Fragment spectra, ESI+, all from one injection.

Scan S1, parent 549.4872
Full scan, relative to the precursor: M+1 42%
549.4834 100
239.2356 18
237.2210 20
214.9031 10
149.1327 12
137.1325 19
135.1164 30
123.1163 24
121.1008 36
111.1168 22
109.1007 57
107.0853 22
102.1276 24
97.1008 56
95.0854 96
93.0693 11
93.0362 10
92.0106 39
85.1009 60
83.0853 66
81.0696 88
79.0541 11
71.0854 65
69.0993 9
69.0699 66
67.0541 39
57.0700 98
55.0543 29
The ion is C35H65O4+. Class: Glycerolipids. Observed at 1393 s. Collision energy 30.
Peak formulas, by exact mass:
- 549.4834 = precursor
- 239.2356 = C16H31O+
- 237.2210 = C16H29O+
- 149.1327 = C11H17+
- 137.1325 = C10H17+
- 135.1164 = C10H15+
- 123.1163 = C9H15+
- 121.1008 = C9H13+
- 111.1168 = C8H15+
- 109.1007 = C8H13+
- 107.0853 = C8H11+
- 97.1008 = C7H13+
- 95.0854 = C7H11+
- 93.0693 = C7H9+
- 85.1009 = C6H13+
- 83.0853 = C6H11+
- 81.0696 = C6H9+
- 79.0541 = C6H7+
- 71.0854 = C5H11+
- 69.0699 = C5H9+
- 67.0541 = C5H7+
- 57.0700 = C4H9+
- 55.0543 = C4H7+

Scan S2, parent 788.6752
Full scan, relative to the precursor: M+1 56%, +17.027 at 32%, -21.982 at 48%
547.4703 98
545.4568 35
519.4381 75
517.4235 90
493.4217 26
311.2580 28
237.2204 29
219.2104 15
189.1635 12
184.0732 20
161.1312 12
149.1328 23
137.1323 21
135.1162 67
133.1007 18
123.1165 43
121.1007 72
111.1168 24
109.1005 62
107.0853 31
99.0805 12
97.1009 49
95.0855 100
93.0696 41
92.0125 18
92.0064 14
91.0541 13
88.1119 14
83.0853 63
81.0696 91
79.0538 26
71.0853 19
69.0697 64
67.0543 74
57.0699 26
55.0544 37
The ion is C49H90NO6+. Class: Glycerolipids. Observed at 1396 s. Collision energy 30.
Peak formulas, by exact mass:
- 547.4703 = C35H63O4+
- 545.4568 = C35H61O4+
- 519.4381 = C33H59O4+
- 517.4235 = C33H57O4+
- 311.2580 = C19H35O3+
- 237.2204 = C16H29O+
- 219.2104 = C16H27+
- 189.1635 = C14H21+
- 184.0732 = C9H12O4+•
- 161.1312 = C12H17+
- 149.1328 = C11H17+
- 137.1323 = C10H17+
- 135.1162 = C10H15+
- 133.1007 = C10H13+
- 123.1165 = C9H15+
- 121.1007 = C9H13+
- 111.1168 = C8H15+
- 109.1005 = C8H13+
- 107.0853 = C8H11+
- 99.0805 = C6H11O+
- 97.1009 = C7H13+
- 95.0855 = C7H11+
- 93.0696 = C7H9+
- 91.0541 = C7H7+
- 83.0853 = C6H11+
- 81.0696 = C6H9+
- 79.0538 = C6H7+
- 71.0853 = C5H11+
- 69.0697 = C5H9+
- 67.0543 = C5H7+
- 57.0699 = C4H9+
- 55.0544 = C4H7+

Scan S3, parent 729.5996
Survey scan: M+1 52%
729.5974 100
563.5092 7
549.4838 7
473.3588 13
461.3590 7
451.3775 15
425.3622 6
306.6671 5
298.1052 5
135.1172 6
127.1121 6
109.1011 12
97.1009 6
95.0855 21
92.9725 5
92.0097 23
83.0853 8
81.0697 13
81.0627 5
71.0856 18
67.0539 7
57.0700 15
Tentative composition C44H82NaO6+. Observed at 1397 s. Collision energy 30.
Peak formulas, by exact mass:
- 729.5974 = precursor
- 549.4838 = C33H66NaO4+
- 473.3588 = C28H50NaO4+
- 461.3590 = C27H50NaO4+
- 451.3775 = C28H51O4+
- 425.3622 = C26H49O4+
- 135.1172 = C10H15+
- 127.1121 = C8H15O+
- 109.1011 = C8H13+
- 97.1009 = C7H13+
- 95.0855 = C7H11+
- 83.0853 = C6H11+
- 81.0697 = C6H9+
- 71.0856 = C5H11+
- 67.0539 = C5H7+
- 57.0700 = C4H9+

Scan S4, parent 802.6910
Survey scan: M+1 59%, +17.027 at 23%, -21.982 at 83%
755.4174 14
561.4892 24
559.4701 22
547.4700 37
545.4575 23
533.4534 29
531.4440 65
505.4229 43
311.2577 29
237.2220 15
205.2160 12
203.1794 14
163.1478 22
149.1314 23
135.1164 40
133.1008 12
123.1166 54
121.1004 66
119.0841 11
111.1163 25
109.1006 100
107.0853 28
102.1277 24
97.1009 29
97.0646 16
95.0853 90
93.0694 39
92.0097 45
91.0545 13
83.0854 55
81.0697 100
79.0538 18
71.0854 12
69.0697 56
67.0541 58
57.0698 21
The ion is C50H92NO6+. Class: Glycerolipids. Observed at 1398 s. Collision energy 30.
Peak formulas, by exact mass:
- 559.4701 = C36H63O4+
- 547.4700 = C35H63O4+
- 533.4534 = C34H61O4+
- 505.4229 = C32H57O4+
- 311.2577 = C19H35O3+
- 203.1794 = C15H23+
- 163.1478 = C12H19+
- 149.1314 = C11H17+
- 135.1164 = C10H15+
- 133.1008 = C10H13+
- 123.1166 = C9H15+
- 121.1004 = C9H13+
- 111.1163 = C8H15+
- 109.1006 = C8H13+
- 107.0853 = C8H11+
- 97.1009 = C7H13+
- 97.0646 = C6H9O+
- 95.0853 = C7H11+
- 93.0694 = C7H9+
- 91.0545 = C7H7+
- 83.0854 = C6H11+
- 81.0697 = C6H9+
- 79.0538 = C6H7+
- 71.0854 = C5H11+
- 69.0697 = C5H9+
- 67.0541 = C5H7+
- 57.0698 = C4H9+

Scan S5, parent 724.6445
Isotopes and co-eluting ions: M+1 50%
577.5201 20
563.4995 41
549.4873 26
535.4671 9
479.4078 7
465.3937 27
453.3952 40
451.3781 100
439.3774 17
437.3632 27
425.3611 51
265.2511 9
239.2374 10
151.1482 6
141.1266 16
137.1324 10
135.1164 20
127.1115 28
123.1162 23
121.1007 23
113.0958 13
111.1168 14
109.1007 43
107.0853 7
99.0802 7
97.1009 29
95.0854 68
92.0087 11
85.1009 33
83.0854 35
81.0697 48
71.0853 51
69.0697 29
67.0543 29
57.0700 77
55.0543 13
Lipid: TG 41:1 (C44H82O6, [M+NH4]+). Observed at 1398 s. Collision energy 30.
Peak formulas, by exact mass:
- 549.4873 = C35H65O4+
- 479.4078 = C30H55O4+
- 465.3937 = C29H53O4+
- 451.3781 = C28H51O4+
- 439.3774 = C27H51O4+
- 425.3611 = C26H49O4+
- 265.2511 = C18H33O+
- 151.1482 = C11H19+
- 141.1266 = C9H17O+
- 137.1324 = C10H17+
- 135.1164 = C10H15+
- 127.1115 = C8H15O+
- 123.1162 = C9H15+
- 121.1007 = C9H13+
- 113.0958 = C7H13O+
- 111.1168 = C8H15+
- 109.1007 = C8H13+
- 107.0853 = C8H11+
- 99.0802 = C6H11O+
- 97.1009 = C7H13+
- 95.0854 = C7H11+
- 85.1009 = C6H13+
- 83.0854 = C6H11+
- 81.0697 = C6H9+
- 71.0853 = C5H11+
- 69.0697 = C5H9+
- 67.0543 = C5H7+
- 57.0700 = C4H9+
- 55.0543 = C4H7+

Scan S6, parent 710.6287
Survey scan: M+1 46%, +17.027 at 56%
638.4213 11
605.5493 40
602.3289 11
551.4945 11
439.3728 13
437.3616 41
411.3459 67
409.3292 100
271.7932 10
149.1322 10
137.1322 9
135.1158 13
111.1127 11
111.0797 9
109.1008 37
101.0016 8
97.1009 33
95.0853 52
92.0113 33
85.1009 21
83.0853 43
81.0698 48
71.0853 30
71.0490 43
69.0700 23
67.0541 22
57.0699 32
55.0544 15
Tentative composition C43H84NO6+. Observed at 1398 s. Collision energy 30.
Peak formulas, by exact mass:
- 605.5493 = C39H73O4+
- 437.3616 = C27H49O4+
- 411.3459 = C25H47O4+
- 409.3292 = C25H45O4+
- 149.1322 = C11H17+
- 137.1322 = C10H17+
- 135.1158 = C10H15+
- 111.0797 = C7H11O+
- 109.1008 = C8H13+
- 97.1009 = C7H13+
- 95.0853 = C7H11+
- 85.1009 = C6H13+
- 83.0853 = C6H11+
- 81.0698 = C6H9+
- 71.0853 = C5H11+
- 71.0490 = C4H7O+
- 69.0700 = C5H9+
- 67.0541 = C5H7+
- 57.0699 = C4H9+
- 55.0544 = C4H7+

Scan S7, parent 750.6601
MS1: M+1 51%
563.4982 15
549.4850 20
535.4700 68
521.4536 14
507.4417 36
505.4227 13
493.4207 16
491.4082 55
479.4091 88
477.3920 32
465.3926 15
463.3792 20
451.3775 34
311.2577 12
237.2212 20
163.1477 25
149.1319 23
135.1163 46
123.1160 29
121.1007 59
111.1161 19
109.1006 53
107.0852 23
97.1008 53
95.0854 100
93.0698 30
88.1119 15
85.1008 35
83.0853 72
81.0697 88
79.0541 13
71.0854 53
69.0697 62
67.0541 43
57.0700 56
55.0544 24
The ion is C46H88NO6+. Observed at 1399 s. Collision energy 30.
Peak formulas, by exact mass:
- 549.4850 = C35H65O4+
- 535.4700 = C34H63O4+
- 521.4536 = C33H61O4+
- 505.4227 = C32H57O4+
- 491.4082 = C31H55O4+
- 479.4091 = C30H55O4+
- 477.3920 = C30H53O4+
- 465.3926 = C29H53O4+
- 451.3775 = C28H51O4+
- 311.2577 = C19H35O3+
- 237.2212 = C16H29O+
- 163.1477 = C12H19+
- 149.1319 = C11H17+
- 135.1163 = C10H15+
- 123.1160 = C9H15+
- 121.1007 = C9H13+
- 111.1161 = C8H15+
- 109.1006 = C8H13+
- 107.0852 = C8H11+
- 97.1008 = C7H13+
- 95.0854 = C7H11+
- 93.0698 = C7H9+
- 85.1008 = C6H13+
- 83.0853 = C6H11+
- 81.0697 = C6H9+
- 79.0541 = C6H7+
- 71.0854 = C5H11+
- 69.0697 = C5H9+
- 67.0541 = C5H7+
- 57.0700 = C4H9+
- 55.0544 = C4H7+

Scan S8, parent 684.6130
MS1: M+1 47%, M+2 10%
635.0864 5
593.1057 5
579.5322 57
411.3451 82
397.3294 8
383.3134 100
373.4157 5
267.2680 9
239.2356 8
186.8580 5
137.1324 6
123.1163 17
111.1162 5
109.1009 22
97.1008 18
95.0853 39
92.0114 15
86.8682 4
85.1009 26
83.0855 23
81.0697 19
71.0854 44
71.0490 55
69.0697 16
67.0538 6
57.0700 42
Likely formula C41H78O6 ([M+NH4]+, ion C41H82NO6+). Class: Glycerolipids. Observed at 1399 s. Collision energy 30.
Peak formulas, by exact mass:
- 579.5322 = C37H71O4+
- 411.3451 = C25H47O4+
- 397.3294 = C24H45O4+
- 383.3134 = C23H43O4+
- 267.2680 = C18H35O+
- 239.2356 = C16H31O+
- 137.1324 = C10H17+
- 123.1163 = C9H15+
- 111.1162 = C8H15+
- 109.1009 = C8H13+
- 97.1008 = C7H13+
- 95.0853 = C7H11+
- 85.1009 = C6H13+
- 83.0855 = C6H11+
- 81.0697 = C6H9+
- 71.0854 = C5H11+
- 71.0490 = C4H7O+
- 69.0697 = C5H9+
- 67.0538 = C5H7+
- 57.0700 = C4H9+

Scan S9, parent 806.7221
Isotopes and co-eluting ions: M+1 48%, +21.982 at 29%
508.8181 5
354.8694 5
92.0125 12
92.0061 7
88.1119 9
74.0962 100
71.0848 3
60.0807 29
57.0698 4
The ion is C50H96NO6+. Observed at 1399 s. Collision energy 30.
Peak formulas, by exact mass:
- 57.0698 = C4H9+

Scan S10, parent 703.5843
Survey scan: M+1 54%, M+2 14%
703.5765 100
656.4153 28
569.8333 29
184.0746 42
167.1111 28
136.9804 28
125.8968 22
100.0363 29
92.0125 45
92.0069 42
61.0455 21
Unassigned. Observed at 1402 s. Collision energy 30.

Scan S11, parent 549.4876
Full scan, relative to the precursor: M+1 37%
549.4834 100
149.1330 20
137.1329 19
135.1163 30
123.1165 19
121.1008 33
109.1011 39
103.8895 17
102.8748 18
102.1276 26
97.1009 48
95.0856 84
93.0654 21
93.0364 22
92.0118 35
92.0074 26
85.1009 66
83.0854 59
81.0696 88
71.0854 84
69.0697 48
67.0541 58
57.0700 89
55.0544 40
Likely formula C35H66O5 ([M+H-H2O]+, ion C35H65O4+). Class: Glycerolipids. Observed at 1402 s. Collision energy 30.
Peak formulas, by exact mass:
- 549.4834 = precursor
- 149.1330 = C11H17+
- 137.1329 = C10H17+
- 135.1163 = C10H15+
- 123.1165 = C9H15+
- 121.1008 = C9H13+
- 109.1011 = C8H13+
- 97.1009 = C7H13+
- 95.0856 = C7H11+
- 85.1009 = C6H13+
- 83.0854 = C6H11+
- 81.0696 = C6H9+
- 71.0854 = C5H11+
- 69.0697 = C5H9+
- 67.0541 = C5H7+
- 57.0700 = C4H9+
- 55.0544 = C4H7+

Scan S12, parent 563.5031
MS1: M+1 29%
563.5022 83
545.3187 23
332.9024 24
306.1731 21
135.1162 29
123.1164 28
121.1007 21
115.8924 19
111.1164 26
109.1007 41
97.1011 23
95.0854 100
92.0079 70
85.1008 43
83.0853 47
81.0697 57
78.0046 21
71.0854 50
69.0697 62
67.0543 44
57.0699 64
The ion is C36H67O4+. Class: Glycerolipids. Observed at 1402 s. Collision energy 30.
Peak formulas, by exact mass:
- 563.5022 = precursor
- 135.1162 = C10H15+
- 123.1164 = C9H15+
- 121.1007 = C9H13+
- 111.1164 = C8H15+
- 109.1007 = C8H13+
- 97.1011 = C7H13+
- 95.0854 = C7H11+
- 85.1008 = C6H13+
- 83.0853 = C6H11+
- 81.0697 = C6H9+
- 71.0854 = C5H11+
- 69.0697 = C5H9+
- 67.0543 = C5H7+
- 57.0699 = C4H9+

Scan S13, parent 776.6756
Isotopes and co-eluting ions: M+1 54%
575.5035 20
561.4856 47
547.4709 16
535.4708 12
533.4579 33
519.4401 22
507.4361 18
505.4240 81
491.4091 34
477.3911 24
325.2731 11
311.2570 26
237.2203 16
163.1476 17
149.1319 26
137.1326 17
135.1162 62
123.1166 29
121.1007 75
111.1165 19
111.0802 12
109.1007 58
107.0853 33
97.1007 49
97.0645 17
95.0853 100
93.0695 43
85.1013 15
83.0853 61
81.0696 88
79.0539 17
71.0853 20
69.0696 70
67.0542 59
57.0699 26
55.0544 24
Lipid: TG 45:3 (C48H86O6, [M+NH4]+). Observed at 1402 s. Collision energy 30.
Peak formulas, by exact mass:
- 575.5035 = C37H67O4+
- 561.4856 = C36H65O4+
- 547.4709 = C35H63O4+
- 535.4708 = C34H63O4+
- 519.4401 = C33H59O4+
- 505.4240 = C32H57O4+
- 491.4091 = C31H55O4+
- 477.3911 = C30H53O4+
- 325.2731 = C20H37O3+
- 311.2570 = C19H35O3+
- 237.2203 = C16H29O+
- 163.1476 = C12H19+
- 149.1319 = C11H17+
- 137.1326 = C10H17+
- 135.1162 = C10H15+
- 123.1166 = C9H15+
- 121.1007 = C9H13+
- 111.1165 = C8H15+
- 111.0802 = C7H11O+
- 109.1007 = C8H13+
- 107.0853 = C8H11+
- 97.1007 = C7H13+
- 97.0645 = C6H9O+
- 95.0853 = C7H11+
- 93.0695 = C7H9+
- 85.1013 = C6H13+
- 83.0853 = C6H11+
- 81.0696 = C6H9+
- 79.0539 = C6H7+
- 71.0853 = C5H11+
- 69.0696 = C5H9+
- 67.0542 = C5H7+
- 57.0699 = C4H9+
- 55.0544 = C4H7+

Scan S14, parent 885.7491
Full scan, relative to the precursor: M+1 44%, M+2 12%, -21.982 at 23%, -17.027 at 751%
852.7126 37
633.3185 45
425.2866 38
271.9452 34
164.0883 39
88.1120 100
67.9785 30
Unassigned. Observed at 1403 s. Collision energy 30.

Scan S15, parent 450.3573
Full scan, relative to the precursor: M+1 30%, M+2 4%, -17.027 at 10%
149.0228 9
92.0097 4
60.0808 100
The ion is C27H48NO4+. Observed at 1404 s. Collision energy 30.
Peak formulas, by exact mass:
- 149.0228 = C8H5O3+
- 60.0808 = C3H10N+

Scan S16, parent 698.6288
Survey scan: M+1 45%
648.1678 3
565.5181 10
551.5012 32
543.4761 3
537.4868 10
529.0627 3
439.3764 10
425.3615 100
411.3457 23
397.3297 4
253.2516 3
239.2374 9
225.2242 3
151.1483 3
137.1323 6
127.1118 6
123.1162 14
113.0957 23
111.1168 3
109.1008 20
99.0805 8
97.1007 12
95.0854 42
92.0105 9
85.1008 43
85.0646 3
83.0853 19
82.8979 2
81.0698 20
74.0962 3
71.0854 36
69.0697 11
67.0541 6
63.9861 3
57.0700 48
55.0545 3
triacylglycerol; TG 39:0; C42H80O6; [M+NH4]+. Observed at 1404 s. Collision energy 30.
Peak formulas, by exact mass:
- 565.5181 = C36H69O4+
- 551.5012 = C35H67O4+
- 537.4868 = C34H65O4+
- 439.3764 = C27H51O4+
- 425.3615 = C26H49O4+
- 411.3457 = C25H47O4+
- 397.3297 = C24H45O4+
- 137.1323 = C10H17+
- 127.1118 = C8H15O+
- 123.1162 = C9H15+
- 113.0957 = C7H13O+
- 109.1008 = C8H13+
- 99.0805 = C6H11O+
- 97.1007 = C7H13+
- 95.0854 = C7H11+
- 85.1008 = C6H13+
- 83.0853 = C6H11+
- 81.0698 = C6H9+
- 71.0854 = C5H11+
- 69.0697 = C5H9+
- 67.0541 = C5H7+
- 57.0700 = C4H9+

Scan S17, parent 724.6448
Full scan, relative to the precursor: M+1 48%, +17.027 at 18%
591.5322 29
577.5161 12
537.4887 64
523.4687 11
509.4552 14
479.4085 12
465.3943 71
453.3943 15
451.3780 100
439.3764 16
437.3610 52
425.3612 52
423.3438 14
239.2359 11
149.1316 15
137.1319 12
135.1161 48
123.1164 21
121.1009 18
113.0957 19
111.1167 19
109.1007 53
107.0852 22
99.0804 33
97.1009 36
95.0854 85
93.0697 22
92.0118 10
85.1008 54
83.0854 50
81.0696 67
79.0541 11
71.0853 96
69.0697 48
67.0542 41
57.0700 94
triacylglycerol; TG 41:1; C44H82O6; [M+NH4]+. Observed at 1405 s. Collision energy 30.
Peak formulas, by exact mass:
- 591.5322 = C38H71O4+
- 577.5161 = C37H69O4+
- 509.4552 = C32H61O4+
- 479.4085 = C30H55O4+
- 465.3943 = C29H53O4+
- 453.3943 = C28H53O4+
- 451.3780 = C28H51O4+
- 439.3764 = C27H51O4+
- 437.3610 = C27H49O4+
- 425.3612 = C26H49O4+
- 239.2359 = C16H31O+
- 149.1316 = C11H17+
- 137.1319 = C10H17+
- 135.1161 = C10H15+
- 123.1164 = C9H15+
- 121.1009 = C9H13+
- 113.0957 = C7H13O+
- 111.1167 = C8H15+
- 109.1007 = C8H13+
- 107.0852 = C8H11+
- 99.0804 = C6H11O+
- 97.1009 = C7H13+
- 95.0854 = C7H11+
- 93.0697 = C7H9+
- 85.1008 = C6H13+
- 83.0854 = C6H11+
- 81.0696 = C6H9+
- 79.0541 = C6H7+
- 71.0853 = C5H11+
- 69.0697 = C5H9+
- 67.0542 = C5H7+
- 57.0700 = C4H9+

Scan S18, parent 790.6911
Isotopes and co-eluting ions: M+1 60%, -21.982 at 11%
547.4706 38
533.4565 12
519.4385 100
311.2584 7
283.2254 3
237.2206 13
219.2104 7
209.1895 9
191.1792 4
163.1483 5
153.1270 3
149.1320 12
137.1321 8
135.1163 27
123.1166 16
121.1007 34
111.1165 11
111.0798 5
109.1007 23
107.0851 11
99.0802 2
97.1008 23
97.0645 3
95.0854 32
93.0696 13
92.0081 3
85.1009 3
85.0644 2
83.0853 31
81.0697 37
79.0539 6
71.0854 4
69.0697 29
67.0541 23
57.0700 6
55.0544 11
Lipid: TG 46:3 (C49H88O6, [M+NH4]+). Observed at 1405 s. Collision energy 30.
Peak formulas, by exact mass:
- 547.4706 = C35H63O4+
- 533.4565 = C34H61O4+
- 519.4385 = C33H59O4+
- 311.2584 = C19H35O3+
- 237.2206 = C16H29O+
- 219.2104 = C16H27+
- 209.1895 = C14H25O+
- 163.1483 = C12H19+
- 149.1320 = C11H17+
- 137.1321 = C10H17+
- 135.1163 = C10H15+
- 123.1166 = C9H15+
- 121.1007 = C9H13+
- 111.1165 = C8H15+
- 111.0798 = C7H11O+
- 109.1007 = C8H13+
- 107.0851 = C8H11+
- 97.1008 = C7H13+
- 95.0854 = C7H11+
- 93.0696 = C7H9+
- 83.0853 = C6H11+
- 81.0697 = C6H9+
- 79.0539 = C6H7+
- 69.0697 = C5H9+
- 67.0541 = C5H7+
- 57.0700 = C4H9+
- 55.0544 = C4H7+

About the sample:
Source: Mus musculus
Acquired on: Thermo Q Exactive Orbitrap
Material: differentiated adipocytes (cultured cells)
Treatment: branched-chain fatty acid mix (iso-FA 16:0, iso-FA 17:0, anteiso-FA 17:0)
Time: 96 h
Dose: 100 uM
Genotype: wild type
Strain: 3T3-L1
Project: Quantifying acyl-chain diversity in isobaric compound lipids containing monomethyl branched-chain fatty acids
